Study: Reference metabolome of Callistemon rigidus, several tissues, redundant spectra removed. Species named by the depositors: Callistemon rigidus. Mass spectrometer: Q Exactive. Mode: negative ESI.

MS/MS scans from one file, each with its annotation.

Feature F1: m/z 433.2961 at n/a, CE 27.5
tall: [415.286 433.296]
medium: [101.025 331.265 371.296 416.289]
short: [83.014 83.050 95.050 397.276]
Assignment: Composition C26H41O5-; not identified further.
Peak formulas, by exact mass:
- m/z 433.296 precursor
- m/z 415.286 C26H39O4- (loss of H2O)
- m/z 397.276 C26H37O3- (loss of 2 H2O)
- m/z 371.296 C25H39O2- (loss of CH2O3)
- m/z 331.265 C22H35O2-
- m/z 101.025 C4H5O3-
- m/z 95.050 C6H7O-
- m/z 83.050 C5H7O-
- m/z 83.014 C4H3O2-

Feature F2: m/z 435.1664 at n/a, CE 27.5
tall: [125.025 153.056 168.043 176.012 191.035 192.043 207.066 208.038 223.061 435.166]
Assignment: Ion C22H27O9-, likely [M-H]- of C22H28O9; structure open.
Peak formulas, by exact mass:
- m/z 435.166 precursor
- m/z 223.061 C11H11O5-
- m/z 208.038 C10H8O5-•
- m/z 207.066 C11H11O4-
- m/z 192.043 C10H8O4-•
- m/z 191.035 C10H7O4-
- m/z 168.043 C8H8O4-•
- m/z 153.056 C8H9O3-
- m/z 125.025 C6H5O3-
Chance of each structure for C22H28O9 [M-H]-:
- COc1cc(C(=O)C(CO)Oc2c(OC)cc(CCCO)cc2OC)cc(OC)c1O (in silico) (10%)
- something else (90%)

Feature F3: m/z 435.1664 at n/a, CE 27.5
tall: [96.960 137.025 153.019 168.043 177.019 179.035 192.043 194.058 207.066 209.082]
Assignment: Tentative composition C22H27O9-.
Peak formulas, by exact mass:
- m/z 209.082 C11H13O4-
- m/z 207.066 C11H11O4-
- m/z 194.058 C10H10O4-•
- m/z 192.043 C10H8O4-•
- m/z 179.035 C9H7O4-
- m/z 177.019 C9H5O4-
- m/z 168.043 C8H8O4-•
- m/z 153.019 C7H5O4-
- m/z 137.025 C7H5O3-

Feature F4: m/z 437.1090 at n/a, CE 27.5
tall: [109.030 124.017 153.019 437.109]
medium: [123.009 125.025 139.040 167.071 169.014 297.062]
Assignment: Ion C20H21O11-, likely [M-H]- of C20H22O11; structure open.
Peak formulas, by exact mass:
- m/z 437.109 precursor
- m/z 297.062 C13H13O8-
- m/z 169.014 C7H5O5-
- m/z 167.071 C9H11O3-
- m/z 153.019 C7H5O4-
- m/z 139.040 C7H7O3-
- m/z 125.025 C6H5O3-
- m/z 124.017 C6H4O3-•
- m/z 109.030 C6H5O2-

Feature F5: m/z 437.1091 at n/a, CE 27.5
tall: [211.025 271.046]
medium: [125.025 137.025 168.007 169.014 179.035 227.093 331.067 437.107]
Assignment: Ion C20H21O11-, likely [M-H]- of C20H22O11; structure open. Class: Benzene and substituted derivatives.
Peak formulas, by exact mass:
- m/z 437.107 precursor
- m/z 331.067 C13H15O10-
- m/z 271.046 C11H11O8-
- m/z 227.093 C11H15O5-
- m/z 211.025 C9H7O6-
- m/z 179.035 C9H7O4-
- m/z 169.014 C7H5O5-
- m/z 168.007 C7H4O5-•
- m/z 137.025 C7H5O3-
- m/z 125.025 C6H5O3-
Chance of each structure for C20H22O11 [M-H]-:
- O=C(OCC1OC(OCc2ccccc2O)C(O)C(O)C1O)c1cc(O)c(O)c(O)c1 (in silico) (12%)
- something else (88%)

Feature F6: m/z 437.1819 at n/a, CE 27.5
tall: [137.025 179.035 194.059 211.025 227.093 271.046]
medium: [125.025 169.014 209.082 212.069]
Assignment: Ion C22H29O9-, likely [M-H]- of C22H30O9; structure open.
Peak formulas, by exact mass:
- m/z 271.046 C11H11O8-
- m/z 227.093 C11H15O5-
- m/z 212.069 C10H12O5-•
- m/z 211.025 C9H7O6-
- m/z 209.082 C11H13O4-
- m/z 194.059 C10H10O4-•
- m/z 179.035 C9H7O4-
- m/z 169.014 C7H5O5-
- m/z 137.025 C7H5O3-
- m/z 125.025 C6H5O3-
Chance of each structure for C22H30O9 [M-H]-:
- COc1cc(CC(CO)Oc2c(OC)cc(CC(O)CO)cc2OC)cc(OC)c1O (in silico) (10%)
- something else (90%)

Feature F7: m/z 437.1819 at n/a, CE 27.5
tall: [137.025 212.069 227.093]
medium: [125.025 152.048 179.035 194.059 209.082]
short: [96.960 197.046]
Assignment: Composition C22H29O9-; not identified further.
Peak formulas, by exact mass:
- m/z 227.093 C11H15O5-
- m/z 212.069 C10H12O5-•
- m/z 209.082 C11H13O4-
- m/z 197.046 C9H9O5-
- m/z 194.059 C10H10O4-•
- m/z 179.035 C9H7O4-
- m/z 152.048 C8H8O3-•
- m/z 137.025 C7H5O3-
- m/z 125.025 C6H5O3-

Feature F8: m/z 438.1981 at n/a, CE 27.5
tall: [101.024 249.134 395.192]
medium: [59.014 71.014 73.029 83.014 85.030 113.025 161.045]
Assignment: Composition C18H32NO11-; not identified further.
Peak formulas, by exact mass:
- m/z 395.192 C17H31O10- (loss of HNCO)
- m/z 249.134 C11H21O6-
- m/z 161.045 C6H9O5-
- m/z 113.025 C5H5O3-
- m/z 101.024 C4H5O3-
- m/z 85.030 C4H5O2-
- m/z 83.014 C4H3O2-
- m/z 73.029 C3H5O2-
- m/z 71.014 C3H3O2-
- m/z 59.014 C2H3O2-

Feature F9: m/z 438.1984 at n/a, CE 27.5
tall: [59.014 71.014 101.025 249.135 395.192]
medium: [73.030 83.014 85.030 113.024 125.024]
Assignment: Composition C18H32NO11-; not identified further.
Peak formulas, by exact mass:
- m/z 395.192 C17H31O10- (loss of HNCO)
- m/z 249.135 C11H21O6-
- m/z 125.024 C6H5O3-
- m/z 113.024 C5H5O3-
- m/z 101.025 C4H5O3-
- m/z 85.030 C4H5O2-
- m/z 83.014 C4H3O2-
- m/z 73.030 C3H5O2-
- m/z 71.014 C3H3O2-
- m/z 59.014 C2H3O2-

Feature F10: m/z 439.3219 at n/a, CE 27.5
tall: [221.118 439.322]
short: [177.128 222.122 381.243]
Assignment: Tentative composition C29H43O3-.
Peak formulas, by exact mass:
- m/z 439.322 precursor
- m/z 221.118 C13H17O3-

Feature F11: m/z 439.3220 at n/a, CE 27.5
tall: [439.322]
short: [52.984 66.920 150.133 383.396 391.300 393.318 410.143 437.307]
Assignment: Composition C29H43O3-; not identified further.
Peak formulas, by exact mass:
- m/z 439.322 precursor
- m/z 393.318 C28H41O- (loss of CH2O2)
- m/z 391.300 C28H39O- (loss of CH4O2)

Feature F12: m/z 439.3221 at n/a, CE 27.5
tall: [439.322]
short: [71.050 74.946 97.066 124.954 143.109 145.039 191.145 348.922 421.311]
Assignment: Composition C29H43O3-; not identified further.
Peak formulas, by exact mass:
- m/z 439.322 precursor
- m/z 421.311 C29H41O2- (loss of H2O)
- m/z 191.145 C13H19O-
- m/z 143.109 C8H15O2-
- m/z 97.066 C6H9O-
- m/z 71.050 C4H7O-
